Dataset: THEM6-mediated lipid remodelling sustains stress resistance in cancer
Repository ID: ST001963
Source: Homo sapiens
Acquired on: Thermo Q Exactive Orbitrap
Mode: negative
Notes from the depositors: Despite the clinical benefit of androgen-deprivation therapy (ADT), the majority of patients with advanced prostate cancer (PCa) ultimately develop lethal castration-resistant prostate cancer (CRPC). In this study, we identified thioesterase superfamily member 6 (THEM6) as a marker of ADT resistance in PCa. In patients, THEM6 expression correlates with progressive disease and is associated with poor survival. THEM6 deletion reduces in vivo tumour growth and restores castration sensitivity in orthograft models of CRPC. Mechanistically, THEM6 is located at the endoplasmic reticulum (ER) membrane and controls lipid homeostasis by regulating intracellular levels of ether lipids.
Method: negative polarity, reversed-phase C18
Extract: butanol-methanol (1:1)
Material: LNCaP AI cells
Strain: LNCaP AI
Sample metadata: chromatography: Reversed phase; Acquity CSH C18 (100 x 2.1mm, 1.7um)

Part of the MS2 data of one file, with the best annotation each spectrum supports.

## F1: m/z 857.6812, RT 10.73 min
strong (>30%): 78.9589 [O3P-] 168.0431 [C4H11NO4P-] 797.6589
medium (5-30%): 66.9797 90.9893 125.0957 303.0952 327.3782 442.8868
weak (<5%): 85.8816
Result: SM 42:2;O2, C47H93N2O6P, [M+HCOO]-; sphingomyelin by its class-specific fragments.

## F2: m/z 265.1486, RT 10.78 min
strong (>30%): 265.1481 [C12H25O4S- precursor]
medium (5-30%): 96.9601 [HO4S-]
Result: C12H25O4S-; most likely C12H26O4S as [M-H]-. No structure assigned. Likely class: Organic sulfuric acids and derivatives.
Structure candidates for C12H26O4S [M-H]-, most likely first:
  Dodecyl sulfate, CCCCCCCCCCCCOS(=O)(=O)O 30%
  dodecan-5-yl hydrogen sulfate, CCCCCCCC(CCCC)OS(=O)(=O)O 5%
  dodecan-4-yl hydrogen sulfate, CCCCCCCCC(CCC)OS(=O)(=O)O 5%
  dodecan-6-yl hydrogen sulfate, CCCCCCC(CCCCC)OS(=O)(=O)O 4%
  not listed 56%

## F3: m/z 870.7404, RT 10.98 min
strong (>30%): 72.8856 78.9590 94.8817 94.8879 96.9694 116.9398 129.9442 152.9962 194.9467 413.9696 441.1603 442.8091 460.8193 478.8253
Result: Unassigned.

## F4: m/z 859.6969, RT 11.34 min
strong (>30%): 168.0432 [C4H11NO4P-] 799.6754
medium (5-30%): 73.9938 78.9587 [O3P-] 96.9695 [H2O4P-] 105.0123 194.9464 448.7509 480.5257
Result: [M+HCOO]- of SM 42:1;O2, C47H95N2O6P (rule-based lipid annotation).

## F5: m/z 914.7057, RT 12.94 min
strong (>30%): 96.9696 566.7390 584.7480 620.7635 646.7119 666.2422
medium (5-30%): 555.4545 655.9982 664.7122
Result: Unknown.

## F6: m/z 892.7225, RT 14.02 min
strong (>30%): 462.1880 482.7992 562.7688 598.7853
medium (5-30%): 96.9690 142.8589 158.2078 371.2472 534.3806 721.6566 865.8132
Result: Not annotated.

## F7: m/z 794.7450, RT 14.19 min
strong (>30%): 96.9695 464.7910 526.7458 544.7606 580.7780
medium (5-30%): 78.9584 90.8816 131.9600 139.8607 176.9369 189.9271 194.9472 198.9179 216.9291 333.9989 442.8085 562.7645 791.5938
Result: Unknown.

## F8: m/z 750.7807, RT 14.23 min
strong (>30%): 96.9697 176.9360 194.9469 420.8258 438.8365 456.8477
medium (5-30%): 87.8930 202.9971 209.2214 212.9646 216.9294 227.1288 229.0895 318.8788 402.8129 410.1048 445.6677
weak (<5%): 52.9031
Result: Not annotated.

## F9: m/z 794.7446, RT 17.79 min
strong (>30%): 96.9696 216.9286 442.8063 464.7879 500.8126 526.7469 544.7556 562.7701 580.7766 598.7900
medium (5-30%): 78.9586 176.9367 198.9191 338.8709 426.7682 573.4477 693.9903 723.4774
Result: Unassigned.

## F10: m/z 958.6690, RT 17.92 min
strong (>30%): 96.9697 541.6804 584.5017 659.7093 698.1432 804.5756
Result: No confident match or formula.

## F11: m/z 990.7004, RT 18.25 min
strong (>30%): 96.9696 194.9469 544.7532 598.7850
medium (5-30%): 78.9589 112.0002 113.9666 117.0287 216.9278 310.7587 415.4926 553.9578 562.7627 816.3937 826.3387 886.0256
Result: Not annotated.

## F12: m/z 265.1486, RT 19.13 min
strong (>30%): 96.9601 [HO4S-] 265.1483 [C12H25O4S- precursor]
weak (<5%): 77.0276 117.8973
Result: C12H25O4S-; most likely C12H26O4S as [M-H]-. No structure assigned.
Structure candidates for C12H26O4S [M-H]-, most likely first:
  Dodecyl sulfate, CCCCCCCCCCCCOS(=O)(=O)O 30%
  dodecan-5-yl hydrogen sulfate, CCCCCCCC(CCCC)OS(=O)(=O)O 4%
  dodecan-4-yl hydrogen sulfate, CCCCCCCCC(CCC)OS(=O)(=O)O 3%
  dodecan-6-yl hydrogen sulfate, CCCCCCC(CCCCC)OS(=O)(=O)O 3%
  not listed 60%

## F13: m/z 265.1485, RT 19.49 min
strong (>30%): 96.9601 [HO4S-] 265.1482 [C12H25O4S- precursor]
weak (<5%): 87.8777
Result: C12H25O4S-; most likely C12H26O4S as [M-H]-. No structure assigned.
Structure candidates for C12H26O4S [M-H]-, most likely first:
  Dodecyl sulfate, CCCCCCCCCCCCOS(=O)(=O)O 30%
  dodecan-5-yl hydrogen sulfate, CCCCCCCC(CCCC)OS(=O)(=O)O 4%
  dodecan-4-yl hydrogen sulfate, CCCCCCCCC(CCC)OS(=O)(=O)O 3%
  not listed 63%
